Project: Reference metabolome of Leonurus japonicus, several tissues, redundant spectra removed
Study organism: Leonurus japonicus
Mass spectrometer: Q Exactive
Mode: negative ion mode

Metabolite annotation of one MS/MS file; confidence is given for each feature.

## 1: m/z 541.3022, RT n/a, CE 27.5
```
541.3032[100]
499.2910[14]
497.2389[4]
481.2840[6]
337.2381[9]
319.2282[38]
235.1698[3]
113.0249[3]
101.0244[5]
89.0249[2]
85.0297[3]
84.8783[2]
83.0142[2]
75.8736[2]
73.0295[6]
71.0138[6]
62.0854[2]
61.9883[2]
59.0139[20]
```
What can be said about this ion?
Composition C28H45O10-; not identified further. Likely class: Prenol lipids.
Annotated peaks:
  59.0139: C2H3O2-
  71.0138: C3H3O2-
  73.0295: C3H5O2-
  83.0142: C4H3O2-
  85.0297: C4H5O2-
  89.0249: C3H5O3-
  101.0244: C4H5O3-
  113.0249: C5H5O3-
  235.1698: C15H23O2-
  319.2282: C20H31O3-
  337.2381: C20H33O4-
  497.2389: C25H37O10- (loss of C3H8)
  499.2910: C26H43O9- (loss of C2H2O)
  541.3032: precursor

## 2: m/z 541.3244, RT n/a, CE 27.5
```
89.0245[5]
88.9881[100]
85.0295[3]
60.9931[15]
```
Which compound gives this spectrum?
Unassigned.

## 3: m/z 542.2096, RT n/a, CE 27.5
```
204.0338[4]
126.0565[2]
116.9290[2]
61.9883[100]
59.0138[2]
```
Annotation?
Unassigned.

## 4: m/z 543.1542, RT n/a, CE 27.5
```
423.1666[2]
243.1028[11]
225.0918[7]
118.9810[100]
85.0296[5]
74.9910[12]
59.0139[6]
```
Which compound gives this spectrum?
Precursor ion composition C24H31O12S-; no structure assigned.
Annotated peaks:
  59.0139: C2H3O2-
  74.9910: C2H3OS-
  85.0296: C4H5O2-
  118.9810: C3H3O3S-
  225.0918: C15H13O2-
  243.1028: C15H15O3-

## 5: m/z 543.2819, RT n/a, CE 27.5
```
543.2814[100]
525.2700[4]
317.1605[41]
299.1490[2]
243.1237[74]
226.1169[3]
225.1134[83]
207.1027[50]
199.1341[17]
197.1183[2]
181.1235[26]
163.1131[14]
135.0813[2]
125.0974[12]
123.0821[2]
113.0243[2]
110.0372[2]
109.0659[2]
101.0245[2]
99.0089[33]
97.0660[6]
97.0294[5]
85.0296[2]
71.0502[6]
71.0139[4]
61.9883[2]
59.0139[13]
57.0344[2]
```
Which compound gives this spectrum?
Composition C27H43O11-; not identified further.
Annotated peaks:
  59.0139: C2H3O2-
  71.0139: C3H3O2-
  71.0502: C4H7O-
  97.0294: C5H5O2-
  97.0660: C6H9O-
  99.0089: C4H3O3-
  125.0974: C8H13O-
  163.1131: C11H15O-
  181.1235: C11H17O2-
  199.1341: C11H19O3-
  207.1027: C12H15O3-
  225.1134: C12H17O4-
  243.1237: C12H19O5-
  317.1605: C15H25O7-
  525.2700: C27H41O10- (loss of H2O)
  543.2814: precursor

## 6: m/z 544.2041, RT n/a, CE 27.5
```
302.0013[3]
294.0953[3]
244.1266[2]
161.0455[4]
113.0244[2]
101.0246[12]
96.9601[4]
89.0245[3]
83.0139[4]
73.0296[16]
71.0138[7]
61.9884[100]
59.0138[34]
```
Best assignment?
Ion formula probably C24H34NO13-.
Annotated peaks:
  59.0138: C2H3O2-
  71.0138: C3H3O2-
  73.0296: C3H5O2-
  101.0246: C4H5O3-

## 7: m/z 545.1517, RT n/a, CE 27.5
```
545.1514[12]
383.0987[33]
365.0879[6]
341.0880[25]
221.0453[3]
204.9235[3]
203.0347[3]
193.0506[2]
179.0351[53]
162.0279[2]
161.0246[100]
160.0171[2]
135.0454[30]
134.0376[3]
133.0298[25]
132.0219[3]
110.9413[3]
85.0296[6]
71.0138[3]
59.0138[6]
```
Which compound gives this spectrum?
Ion C23H29O15-, likely [M-H]- of C23H30O15; structure open. Likely class: Cinnamic acids and derivatives.
Annotated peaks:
  59.0138: C2H3O2-
  85.0296: C4H5O2-
  133.0298: C8H5O2-
  135.0454: C8H7O2-
  161.0246: C9H5O3-
  179.0351: C9H7O4-
  341.0880: C15H17O9-
  365.0879: C17H17O9-
  383.0987: C17H19O10-
  545.1514: precursor

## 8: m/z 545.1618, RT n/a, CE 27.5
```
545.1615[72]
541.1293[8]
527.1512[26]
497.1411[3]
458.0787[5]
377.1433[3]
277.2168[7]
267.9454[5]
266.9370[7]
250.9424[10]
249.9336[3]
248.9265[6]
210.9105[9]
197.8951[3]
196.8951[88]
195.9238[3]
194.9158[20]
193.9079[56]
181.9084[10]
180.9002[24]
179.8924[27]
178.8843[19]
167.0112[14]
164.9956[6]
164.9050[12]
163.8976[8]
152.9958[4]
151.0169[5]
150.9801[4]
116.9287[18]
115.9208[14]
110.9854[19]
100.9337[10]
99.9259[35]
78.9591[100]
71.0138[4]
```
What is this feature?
No annotation.

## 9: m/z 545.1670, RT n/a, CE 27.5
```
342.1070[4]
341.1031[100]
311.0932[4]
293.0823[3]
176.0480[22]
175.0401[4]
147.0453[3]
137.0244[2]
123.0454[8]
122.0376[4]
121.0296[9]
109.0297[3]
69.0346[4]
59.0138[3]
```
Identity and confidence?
Ion C27H29O12-, likely [M-H]- of C27H30O12; structure open.
Annotated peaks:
  69.0346: C4H5O-
  121.0296: C7H5O2-
  123.0454: C7H7O2-
  176.0480: C10H8O3-•
  341.1031: C19H17O6-

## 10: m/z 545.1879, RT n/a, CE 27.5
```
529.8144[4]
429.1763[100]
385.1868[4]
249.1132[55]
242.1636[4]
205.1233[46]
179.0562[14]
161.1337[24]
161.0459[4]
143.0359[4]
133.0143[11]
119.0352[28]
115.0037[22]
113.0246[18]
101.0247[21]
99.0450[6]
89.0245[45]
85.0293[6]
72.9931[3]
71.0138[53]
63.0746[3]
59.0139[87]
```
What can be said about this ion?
Composition C24H33O14-; not identified further.
Annotated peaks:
  59.0139: C2H3O2-
  71.0138: C3H3O2-
  85.0293: C4H5O2-
  89.0245: C3H5O3-
  99.0450: C5H7O2-
  101.0247: C4H5O3-
  113.0246: C5H5O3-
  115.0037: C4H3O4-
  119.0352: C4H7O4-
  133.0143: C4H5O5-
  143.0359: C6H7O4-
  161.0459: C6H9O5-
  161.1337: C12H17-
  179.0562: C6H11O6-
  205.1233: C13H17O2-
  249.1132: C14H17O4-
  385.1868: C19H29O8-
  429.1763: C20H29O10-

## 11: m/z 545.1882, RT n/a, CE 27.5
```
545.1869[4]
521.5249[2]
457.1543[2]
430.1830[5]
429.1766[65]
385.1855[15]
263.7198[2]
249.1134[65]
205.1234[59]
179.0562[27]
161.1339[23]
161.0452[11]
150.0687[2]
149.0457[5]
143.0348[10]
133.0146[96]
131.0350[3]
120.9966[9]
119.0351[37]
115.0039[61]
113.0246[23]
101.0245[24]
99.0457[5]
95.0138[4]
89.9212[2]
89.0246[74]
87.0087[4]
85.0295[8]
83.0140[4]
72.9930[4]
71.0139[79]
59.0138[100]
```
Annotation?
Composition C24H33O14-; not identified further.
Annotated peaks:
  59.0138: C2H3O2-
  71.0139: C3H3O2-
  72.9930: C2HO3-
  85.0295: C4H5O2-
  89.0246: C3H5O3-
  99.0457: C5H7O2-
  101.0245: C4H5O3-
  113.0246: C5H5O3-
  115.0039: C4H3O4-
  119.0351: C4H7O4-
  133.0146: C4H5O5-
  143.0348: C6H7O4-
  149.0457: C5H9O5-
  161.0452: C6H9O5-
  161.1339: C12H17-
  179.0562: C6H11O6-
  205.1234: C13H17O2-
  249.1134: C14H17O4-
  429.1766: C20H29O10-
  545.1869: precursor

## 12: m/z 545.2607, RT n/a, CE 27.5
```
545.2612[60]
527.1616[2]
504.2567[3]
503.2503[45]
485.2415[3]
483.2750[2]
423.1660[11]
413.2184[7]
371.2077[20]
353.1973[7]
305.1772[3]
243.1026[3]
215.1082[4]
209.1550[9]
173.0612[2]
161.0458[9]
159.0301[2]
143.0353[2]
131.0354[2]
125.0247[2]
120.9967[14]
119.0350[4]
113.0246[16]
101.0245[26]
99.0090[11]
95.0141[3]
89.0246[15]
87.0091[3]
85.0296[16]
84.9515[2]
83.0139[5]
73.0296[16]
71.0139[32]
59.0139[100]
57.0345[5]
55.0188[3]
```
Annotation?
Composition C26H41O12-; not identified further.
Annotated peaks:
  57.0345: C3H5O-
  59.0139: C2H3O2-
  71.0139: C3H3O2-
  73.0296: C3H5O2-
  83.0139: C4H3O2-
  85.0296: C4H5O2-
  89.0246: C3H5O3-
  99.0090: C4H3O3-
  101.0245: C4H5O3-
  113.0246: C5H5O3-
  119.0350: C4H7O4-
  161.0458: C6H9O5-
  209.1550: C13H21O2-
  353.1973: C19H29O6-
  371.2077: C19H31O7-
  413.2184: C21H33O8-
  503.2503: C24H39O11- (loss of C2H2O)
  545.2612: precursor

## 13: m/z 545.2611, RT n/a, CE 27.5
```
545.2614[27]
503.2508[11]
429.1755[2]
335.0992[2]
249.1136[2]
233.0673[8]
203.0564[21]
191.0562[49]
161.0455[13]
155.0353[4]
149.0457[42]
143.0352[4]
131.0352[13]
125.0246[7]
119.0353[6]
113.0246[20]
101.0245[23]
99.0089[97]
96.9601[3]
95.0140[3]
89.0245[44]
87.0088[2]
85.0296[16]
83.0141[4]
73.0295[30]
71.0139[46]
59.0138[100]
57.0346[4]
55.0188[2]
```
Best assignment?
Ion C26H41O12-, likely [M-H]- of C26H42O12; structure open.
Annotated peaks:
  59.0138: C2H3O2-
  71.0139: C3H3O2-
  73.0295: C3H5O2-
  85.0296: C4H5O2-
  89.0245: C3H5O3-
  99.0089: C4H3O3-
  101.0245: C4H5O3-
  113.0246: C5H5O3-
  119.0353: C4H7O4-
  125.0246: C6H5O3-
  131.0352: C5H7O4-
  143.0352: C6H7O4-
  149.0457: C5H9O5-
  155.0353: C7H7O4-
  161.0455: C6H9O5-
  191.0562: C7H11O6-
  203.0564: C8H11O6-
  233.0673: C9H13O7-
  503.2508: C24H39O11- (loss of C2H2O)
  545.2614: precursor
Possible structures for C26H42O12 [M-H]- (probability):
  0.09 CC(=O)OCC1OC(OC(C)CCC2C(C)=CC(=O)CC2(C)C)C(OC2OCC(O)(CO)C2O)C(O)C1O (in silico)
  0.04 CC(=O)OC1C(OC(C)CCC2C(C)=CC(=O)CC2(C)C)OC(COC2OCC(O)(CO)C2O)C(O)C1O (in silico)
  0.87 not listed

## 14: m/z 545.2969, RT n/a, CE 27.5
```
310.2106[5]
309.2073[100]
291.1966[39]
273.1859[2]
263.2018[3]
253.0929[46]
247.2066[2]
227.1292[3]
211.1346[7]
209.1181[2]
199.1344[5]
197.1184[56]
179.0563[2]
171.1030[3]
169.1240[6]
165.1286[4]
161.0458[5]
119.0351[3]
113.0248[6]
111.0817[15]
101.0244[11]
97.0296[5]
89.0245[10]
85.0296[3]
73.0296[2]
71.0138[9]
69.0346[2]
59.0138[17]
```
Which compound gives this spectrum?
Composition C27H45O11-; not identified further.
Annotated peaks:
  59.0138: C2H3O2-
  71.0138: C3H3O2-
  89.0245: C3H5O3-
  97.0296: C5H5O2-
  101.0244: C4H5O3-
  111.0817: C7H11O-
  113.0248: C5H5O3-
  161.0458: C6H9O5-
  169.1240: C10H17O2-
  197.1184: C11H17O3-
  199.1344: C11H19O3-
  211.1346: C12H19O3-
  253.0929: C9H17O8-
  291.1966: C18H27O3-
  309.2073: C18H29O4-

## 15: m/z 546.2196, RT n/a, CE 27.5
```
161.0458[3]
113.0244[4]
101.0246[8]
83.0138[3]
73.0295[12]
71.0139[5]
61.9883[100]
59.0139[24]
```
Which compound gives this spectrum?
Ion formula probably C24H36NO13-.
Annotated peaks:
  59.0139: C2H3O2-
  71.0139: C3H3O2-
  73.0295: C3H5O2-
  101.0246: C4H5O3-
  113.0244: C5H5O3-

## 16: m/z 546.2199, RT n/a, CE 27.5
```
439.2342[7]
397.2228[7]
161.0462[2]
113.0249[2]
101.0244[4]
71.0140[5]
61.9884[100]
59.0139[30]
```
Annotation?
Ion formula probably C24H36NO13-.
Annotated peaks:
  59.0139: C2H3O2-
  71.0140: C3H3O2-
  397.2228: C21H33O7-
  439.2342: C23H35O8-

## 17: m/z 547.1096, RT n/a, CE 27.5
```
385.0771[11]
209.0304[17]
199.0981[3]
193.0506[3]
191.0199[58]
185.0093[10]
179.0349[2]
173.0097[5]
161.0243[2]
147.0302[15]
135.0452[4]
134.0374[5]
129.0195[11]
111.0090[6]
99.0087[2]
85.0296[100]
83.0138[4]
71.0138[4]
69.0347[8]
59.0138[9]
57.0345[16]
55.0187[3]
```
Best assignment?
Ion C25H23O14-, likely [M-H]- of C25H24O14; structure open. Likely class: Organooxygen compounds.
Annotated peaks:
  57.0345: C3H5O-
  59.0138: C2H3O2-
  69.0347: C4H5O-
  71.0138: C3H3O2-
  85.0296: C4H5O2-
  111.0090: C5H3O3-
  129.0195: C5H5O4-
  147.0302: C5H7O5-
  173.0097: C6H5O6-
  185.0093: C7H5O6-
  191.0199: C6H7O7-
  209.0304: C6H9O8-
  385.0771: C16H17O11-

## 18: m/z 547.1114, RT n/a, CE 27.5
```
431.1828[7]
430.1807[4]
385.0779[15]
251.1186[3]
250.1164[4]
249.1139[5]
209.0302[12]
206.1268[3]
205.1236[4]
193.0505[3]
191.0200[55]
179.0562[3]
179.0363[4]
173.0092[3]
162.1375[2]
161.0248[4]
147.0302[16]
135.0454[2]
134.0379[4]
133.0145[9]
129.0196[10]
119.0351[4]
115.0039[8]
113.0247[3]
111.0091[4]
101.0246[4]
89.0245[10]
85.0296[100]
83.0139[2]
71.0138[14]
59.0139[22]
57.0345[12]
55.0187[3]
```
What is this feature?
Ion C25H23O14-, likely [M-H]- of C25H24O14; structure open. Likely class: Organooxygen compounds.
Annotated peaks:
  57.0345: C3H5O-
  59.0139: C2H3O2-
  71.0138: C3H3O2-
  85.0296: C4H5O2-
  89.0245: C3H5O3-
  101.0246: C4H5O3-
  111.0091: C5H3O3-
  115.0039: C4H3O4-
  129.0196: C5H5O4-
  133.0145: C4H5O5-
  147.0302: C5H7O5-
  161.0248: C9H5O3-
  191.0200: C6H7O7-
  205.1236: C13H17O2-
  209.0302: C6H9O8-
  249.1139: C14H17O4-
  385.0779: C16H17O11-
